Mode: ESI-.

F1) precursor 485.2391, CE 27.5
strong (>30%): 59.0138 [C2H3O2-]
medium (5-30%): 61.9883 71.0138 [C3H3O2-] 101.0244 [C4H5O3-] 73.0295 [C3H5O2-] 93.0345 [C6H5O-] 121.0294 [C7H5O2-] 89.0243 [C3H5O3-] 209.1179 [C12H17O3-] 173.0453 [C7H9O5-] 85.0295 [C4H5O2-] 113.0245 [C5H5O3-] 447.0928 352.0797 401.0874 191.0556
weak (<5%): 327.0501 161.0457 149.0448 178.0253 201.1121 300.0282
Call: The ion is C24H37O10-. Estimated probability 0.94.

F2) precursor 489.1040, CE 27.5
strong (>30%): 85.0295 [C4H5O2-] 129.0194 [C5H5O4-] 121.0296 [C7H5O2-]
medium (5-30%): 111.0088 [C5H3O3-] 57.0345 [C3H5O-] 59.0138 [C2H3O2-] 173.0090 [C6H5O6-] 134.0375 [C8H6O2-•] 193.0505 [C10H9O4-] 175.0400 [C10H7O3-] 147.0299 [C5H7O5-] 251.0556
weak (<5%): 295.0456 160.0168 83.0139 [C4H3O2-] 71.0138 [C3H3O2-] 73.0294 [C3H5O2-] 323.0766 189.0556 101.0245 221.0665 261.0776
Call: Likely formula C23H22O12 ([M-H]-, ion C23H21O12-). Estimated probability 1.00.

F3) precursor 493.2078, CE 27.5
strong (>30%): 137.0244 [C7H5O3-] 93.0346 [C6H5O-]
medium (5-30%): 493.2080 [precursor] 136.0166 [C7H4O3-•] 59.0138 [C2H3O2-] 73.0295 [C3H5O2-] 101.0244 [C4H5O3-] 71.0138 [C3H3O2-]
weak (<5%): 95.0138 108.0218 271.1336 138.0275 83.0140 113.0244 451.1962
Call: Likely formula C25H34O10 ([M-H]-, ion C25H33O10-). Likely class: Prenol lipids. Estimated probability 0.99.

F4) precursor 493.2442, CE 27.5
strong (>30%): 137.0608 [C8H9O2-] 59.0138 [C2H3O2-]
medium (5-30%): 119.0502 [C8H7O-] 106.0425
weak (<5%): 71.0138 [C3H3O2-] 93.0346 [C6H5O-] 73.0294 [C3H5O2-] 137.0250 [C7H5O3-] 179.0716 [C10H11O3-] 101.0244 138.0641 89.0245 113.0244 107.0503
Call: Ion formula probably C26H37O9-. Estimated probability 0.73.

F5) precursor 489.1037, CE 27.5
strong (>30%): 85.0295 [C4H5O2-] 129.0194 [C5H5O4-]
medium (5-30%): 121.0295 [C7H5O2-] 59.0138 [C2H3O2-] 134.0374 [C8H6O2-•] 193.0505 [C10H9O4-] 57.0345 [C3H5O-] 111.0088 [C5H3O3-] 173.0089 [C6H5O6-] 147.0299 [C5H7O5-] 251.0560 [C12H11O6-] 189.0556 [C11H9O3-] 71.0138 [C3H3O2-]
weak (<5%): 175.0397 [C10H7O3-] 83.0139 133.0660 191.0193 55.0187 261.0755 489.1009 [precursor] 295.0447 323.0771
Call: Likely formula C23H22O12 ([M-H]-, ion C23H21O12-). Estimated probability 1.00.

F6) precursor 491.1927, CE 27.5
strong (>30%): 119.0503 [C8H7O-] 163.0402 [C9H7O3-]
medium (5-30%): 491.1891 [precursor]
weak (<5%): 59.0138 120.0537 329.1381 164.0438
Call: Likely formula C25H32O10 ([M-H]-, ion C25H31O10-). Estimated probability 0.94.

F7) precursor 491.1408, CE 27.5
strong (>30%): 251.0561 [C12H11O6-] 281.0667 [C13H13O7-] 209.0455 [C10H9O5-]
medium (5-30%): 167.0350 [C8H7O4-] 371.0978 311.0772 [C14H15O8-] 239.0561 [C11H11O6-] 123.0454 [C7H7O2-] 221.0457 [C11H9O5-] 491.1406 [precursor] 125.0244 [C6H5O3-] 139.0403 [C7H7O3-] 83.0139 [C4H3O2-] 179.0352 [C9H7O4-] 81.0346 [C5H5O-] 137.0613 [C8H9O2-] 263.0558 [C13H11O6-] 353.0881 [C16H17O9-]
weak (<5%): 293.0664 197.0455 [C9H9O5-] 252.0604 95.0503
Call: Likely formula C20H28O14 ([M-H]-, ion C20H27O14-). Likely class: Organooxygen compounds. Estimated probability 1.00.
Chance of each structure for C20H28O14 [M-H]-: CC(=O)c1c(O)c(C2OC(CO)C(O)C(O)C2O)c(O)c(C2OC(CO)C(O)C(O)C2O)c1O, p=0.49; other, p=0.51

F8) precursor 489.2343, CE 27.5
strong (>30%): 489.2338 [precursor] 225.1132 [C12H17O4-]
medium (5-30%): 183.1026 [C10H15O3-] 127.0766 [C7H11O2-] 59.0138 [C2H3O2-] 85.0295 [C4H5O2-] 197.1182 [C11H17O3-] 155.0715 [C8H11O3-] 71.0138 [C3H3O2-] 137.0610 [C8H9O2-] 139.1129 [C9H15O-] 69.0346 [C4H5O-] 111.0817 [C7H11O-] 109.0662 [C7H9O-]
weak (<5%): 101.0246 [C4H5O3-] 57.0345 [C3H5O-] 93.0711 [C7H9-] 61.9883 129.0195 [C5H5O4-] 165.0925 [C10H13O2-] 89.0245 [C3H5O3-] 284.0324
Call: The ion is C23H37O11-. Estimated probability 0.98.

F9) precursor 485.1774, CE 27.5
strong (>30%): 485.1772 [precursor] 189.0671 [C10H9N2O2-] 161.0721 [C9H9N2O-] 59.0138 [C2H3O2-]
medium (5-30%): 305.1144 [C15H17N2O5-] 101.0244 [C4H5O3-] 203.0827 [C11H11N2O2-] 71.0138 [C3H3O2-] 175.0878 [C10H11N2O-] 89.0245 [C3H5O3-] 229.0984 [C13H13N2O2-] 96.9602 160.0641 [C9H8N2O-•] 119.0351 [C4H7O4-] 113.0246 [C5H5O3-] 83.0139 [C4H3O2-] 85.0295 [C4H5O2-] 203.1192 [C12H15N2O-]
weak (<5%): 73.0295 [C3H5O2-] 187.0873 [C11H11N2O-] 201.1027 323.1228
Call: Likely formula C21H30N2O11 ([M-H]-, ion C21H29N2O11-). Estimated probability 0.93.

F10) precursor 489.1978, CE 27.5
strong (>30%): 59.0138 [C2H3O2-] 163.0612 [C6H11O5-] 101.0244 [C4H5O3-] 73.0294 [C3H5O2-]
medium (5-30%): 71.0138 [C3H3O2-] 205.0715 [C8H13O6-] 89.0244 [C3H5O3-] 103.0400 [C4H7O3-] 429.1751 143.0350 [C6H7O4-] 85.0295 [C4H5O2-] 119.0350 [C4H7O4-] 131.0350 [C5H7O4-] 115.0401 [C5H7O3-] 265.0927 [C10H17O8-] 87.0087 [C3H3O3-] 145.0507 [C6H9O4-]
weak (<5%): 72.9931 [C2HO3-] 87.0451 113.0243 125.0246 164.0651
Call: The ion is C22H33O12-. Likely class: Organooxygen compounds. Estimated probability 1.00.

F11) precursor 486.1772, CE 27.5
strong (>30%): 486.1768 [precursor]
medium (5-30%): 426.1558 [C23H24NO7- loss of C2H4O2] 398.1607 [C22H24NO6- loss of C3H4O3] 225.0557 [C14H9O3-] 240.1028 [C15H14NO2-] 202.0273 [C11H6O4-•] 211.0400 [C13H7O3-] 249.0920 [C17H13O2-]
weak (<5%): 120.0455 [C7H6NO-] 197.0607 [C13H9O2-] 226.0635 [C14H10O3-•] 85.0294 [C4H5O2-] 68.9981 [C3HO2-] 71.0138 [C3H3O2-] 59.0139 [C2H3O2-] 191.0559 [C7H11O6-] 227.0717 [C14H11O3-] 253.0508 [C15H9O4-] 254.0587 [C15H10O4-•] 231.0819 [C17H11O-] 73.0294 [C3H5O2-] 134.0373 [C8H6O2-•]
Call: Ion formula probably C25H28NO9-. Estimated probability 0.59.

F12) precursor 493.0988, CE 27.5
strong (>30%): 59.0138 [C2H3O2-] 71.0138 [C3H3O2-] 101.0244 [C4H5O3-] 493.0963 [precursor] 151.0037 89.0244 [C3H5O3-] 161.0455 [C6H9O5-]
medium (5-30%): 179.0561 [C6H11O6-] 113.0245 [C5H5O3-] 125.0245 [C6H5O3-] 85.0295 [C4H5O2-] 73.0295 [C3H5O2-] 83.0139 [C4H3O2-] 119.0350 [C4H7O4-] 169.0142 [C7H5O5-] 161.0249 [C9H5O3-] 433.2449 61.9883 143.0350 [C6H7O4-] 221.0655 97.0295 [C5H5O2-] 263.0766
Call: Likely formula C22H22O13 ([M-H]-, ion C22H21O13-). Estimated probability 0.95.

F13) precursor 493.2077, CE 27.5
strong (>30%): 137.0244 [C7H5O3-] 93.0346 [C6H5O-]
medium (5-30%): 493.2078 [precursor] 136.0166 [C7H4O3-•] 59.0138 [C2H3O2-] 73.0295 [C3H5O2-] 71.0138 [C3H3O2-] 101.0244 [C4H5O3-]
weak (<5%): 95.0139 138.0278 108.0217 271.1333 113.0246
Call: Likely formula C25H34O10 ([M-H]-, ion C25H33O10-). Likely class: Prenol lipids. Estimated probability 0.99.

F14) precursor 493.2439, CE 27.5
strong (>30%): 59.0138 [C2H3O2-] 451.2341 [C24H35O8- loss of C2H2O] 493.2484 [precursor] 433.2237 [C24H33O7- loss of C2H4O2] 71.0138 [C3H3O2-] 85.0296 [C4H5O2-]
medium (5-30%): 61.9883 101.0244 [C4H5O3-] 289.1807 [C18H25O3-] 271.1705 [C18H23O2-] 331.0457 89.0245 [C3H5O3-] 73.0294 [C3H5O2-] 111.0088 [C5H3O3-] 113.0245 [C5H5O3-] 121.0295 [C7H5O2-] 316.0244 57.0343 [C3H5O-] 475.2321 83.0139 [C4H3O2-] 273.1856 87.0087 [C3H3O3-]
Call: The ion is C26H37O9-. Estimated probability 0.98.

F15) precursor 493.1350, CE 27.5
strong (>30%): 125.0245 [C6H5O3-] 373.0927 [C19H17O8-] 209.0453 [C10H9O5-] 167.0349 [C8H7O4-]
medium (5-30%): 403.1031 [C20H19O9- loss of C3H6O3] 85.0295 [C4H5O2-] 83.0139 [C4H3O2-] 59.0138 [C2H3O2-] 493.1354 [precursor] 119.0502 [C8H7O-] 190.0271 [C10H6O4-•] 239.0553 57.0345 [C3H5O-] 205.0503 [C11H9O4-] 123.0453 [C7H7O2-] 367.1040 [C17H19O9-] 149.0243 [C8H5O3-] 71.0138 [C3H3O2-] 89.0245 [C3H5O3-] 197.0456 [C9H9O5-] 101.0244 [C4H5O3-] 433.2447
Call: Likely formula C23H26O12 ([M-H]-, ion C23H25O12-). Estimated probability 0.98.

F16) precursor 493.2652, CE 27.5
strong (>30%): 59.0138 [C2H3O2-]
medium (5-30%): 433.2440 [C21H37O9- loss of C2H4O2]
weak (<5%): 71.0138 89.0245 101.0244 391.2344
Call: The ion is C23H41O11-. Estimated probability 0.99.

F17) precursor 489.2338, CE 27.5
strong (>30%): 59.0138 [C2H3O2-]
weak (<5%): 61.9883 175.0251 387.2028 71.0139
Call: The ion is C23H37O11-. Estimated probability 0.92.

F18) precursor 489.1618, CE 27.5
strong (>30%): 88.9881 [C2HO4-] 59.0138 [C2H3O2-]
medium (5-30%): 85.0295 [C4H5O2-] 60.9931 [CHO3-] 71.0138 [C3H3O2-] 327.1236 [C19H19O5-] 101.0245 [C4H5O3-] 284.0340 255.0300 89.0246 [C3H5O3-] 174.0322 113.0246 [C5H5O3-] 191.0562 [C7H11O6-]
weak (<5%): 283.1343 [C18H19O3-] 55.0188 [C3H3O-] 121.0299 [C7H5O2-] 131.0351 345.3002 73.0294 83.0137 83.0502 129.0195
Call: The ion is C21H29O13-. Estimated probability 0.99.

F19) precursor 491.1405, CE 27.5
strong (>30%): 88.9880 [C2HO4-]
medium (5-30%): 60.9931 [CHO3-] 59.0138 [C2H3O2-] 89.0244 [C3H5O3-]
weak (<5%): 167.0348 61.9882 149.0245 101.0244 71.0139
Call: The ion is C20H27O14-. Estimated probability 0.98.

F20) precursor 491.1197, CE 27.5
strong (>30%): 491.1194 [precursor] 152.0116 [C7H4O4-•] 108.0218 [C6H4O2-•]
medium (5-30%): 160.0167 175.0400 [C10H7O3-] 109.0296 [C6H5O2-] 153.0195 [C7H5O4-] 59.0138 [C2H3O2-] 161.0245 [C9H5O3-] 315.0724 [C13H15O9-] 134.0374 [C8H6O2-•]
weak (<5%): 132.0218 135.0457 [C8H7O2-] 179.0350 [C9H7O4-] 286.0389 133.0298 [C8H5O2-] 193.0506 [C10H9O4-] 323.0768 71.0138 [C3H3O2-] 285.0370 85.0296 [C4H5O2-] 284.0333
Call: The ion is C23H23O12-. Likely class: Organooxygen compounds. Estimated probability 1.00.

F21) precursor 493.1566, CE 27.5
strong (>30%): 373.1138 [C16H21O10-] 403.1241
medium (5-30%): 235.0611 [C12H11O5-] 331.1033 [C14H19O9-] 493.1528 [precursor] 193.0505 [C10H9O4-] 59.0138 [C2H3O2-] 123.0453 [C7H7O2-] 81.0345 [C5H5O-] 265.0715 [C13H13O6-] 83.0138 [C4H3O2-] 475.1449 374.1171 99.0451 [C5H7O2-]
weak (<5%): 137.0608 [C8H9O2-] 167.0351 [C8H7O4-] 71.0138 [C3H3O2-] 151.0400 [C8H7O3-] 141.0559 101.0245 111.0453 343.1020
Call: Likely formula C20H30O14 ([M-H]-, ion C20H29O14-). Estimated probability 0.99.

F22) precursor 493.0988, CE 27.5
strong (>30%): 493.0984 [precursor] 151.0037 125.0245 [C6H5O3-] 59.0138 [C2H3O2-]
medium (5-30%): 169.0142 [C7H5O5-] 161.0244 [C9H5O3-] 71.0138 [C3H3O2-] 101.0244 [C4H5O3-] 107.0139 89.0245 [C3H5O3-] 93.0346 [C6H5O-] 83.0139 [C4H3O2-] 161.0452 [C6H9O5-] 65.0032 [C4HO-] 113.0244 [C5H5O3-] 179.0563 [C6H11O6-] 85.0295 [C4H5O2-] 121.0295 [C7H5O2-] 57.0345 [C3H5O-] 133.0295 [C8H5O2-] 135.0452 [C8H7O2-] 73.0294 [C3H5O2-]
Call: Likely formula C22H22O13 ([M-H]-, ion C22H21O13-). Estimated probability 0.96.

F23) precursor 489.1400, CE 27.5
strong (>30%): 489.1402 [precursor] 211.0764 [C14H11O2-] 119.0503 [C8H7O-] 163.0401 [C9H7O3-]
medium (5-30%): 239.1078 [C16H15O2-] 210.0684 [C14H10O2-•] 93.0345 [C6H5O-] 177.0556 [C10H9O3-] 71.0139 [C3H3O2-] 283.0974 [C17H15O4-] 237.0921 [C16H13O2-] 212.0797
weak (<5%): 59.0137 [C2H3O2-] 373.1293 [C20H21O7-] 429.1760 132.0582 145.0658 120.0537 91.0553
Call: Likely formula C24H26O11 ([M-H]-, ion C24H25O11-). Estimated probability 0.99.

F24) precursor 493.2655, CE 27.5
strong (>30%): 59.0138 [C2H3O2-] 433.2440 [C21H37O9- loss of C2H4O2] 71.0138 [C3H3O2-] 125.0245 [C6H5O3-] 85.0295 [C4H5O2-] 101.0244 [C4H5O3-] 89.0245 [C3H5O3-] 373.0928
medium (5-30%): 161.0456 [C6H9O5-] 113.0245 [C5H5O3-] 167.0348 [C8H7O4-] 165.0556 [C9H9O3-] 209.0453 [C10H9O5-] 119.0351 [C4H7O4-] 403.1036 179.0560 [C6H11O6-] 83.0138 [C4H3O2-] 150.0322 [C8H6O3-•] 121.0296 [C7H5O2-] 57.0345 [C3H5O-] 149.0245 [C8H5O3-] 61.9884
Call: The ion is C23H41O11-. Estimated probability 0.97.

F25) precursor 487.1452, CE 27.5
strong (>30%): 119.0502 [C8H7O-] 163.0400 [C9H7O3-]
medium (5-30%): 487.1455 [precursor] 133.0143 [C4H5O5-] 115.0037 [C4H3O4-]
weak (<5%): 71.0138 191.0562 120.0537
Call: Likely formula C21H28O13 ([M-H]-, ion C21H27O13-). Likely class: Organooxygen compounds. Estimated probability 0.98.

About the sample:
Study organism: Zanthoxylum armatum
Acquired on: Q Exactive
Title: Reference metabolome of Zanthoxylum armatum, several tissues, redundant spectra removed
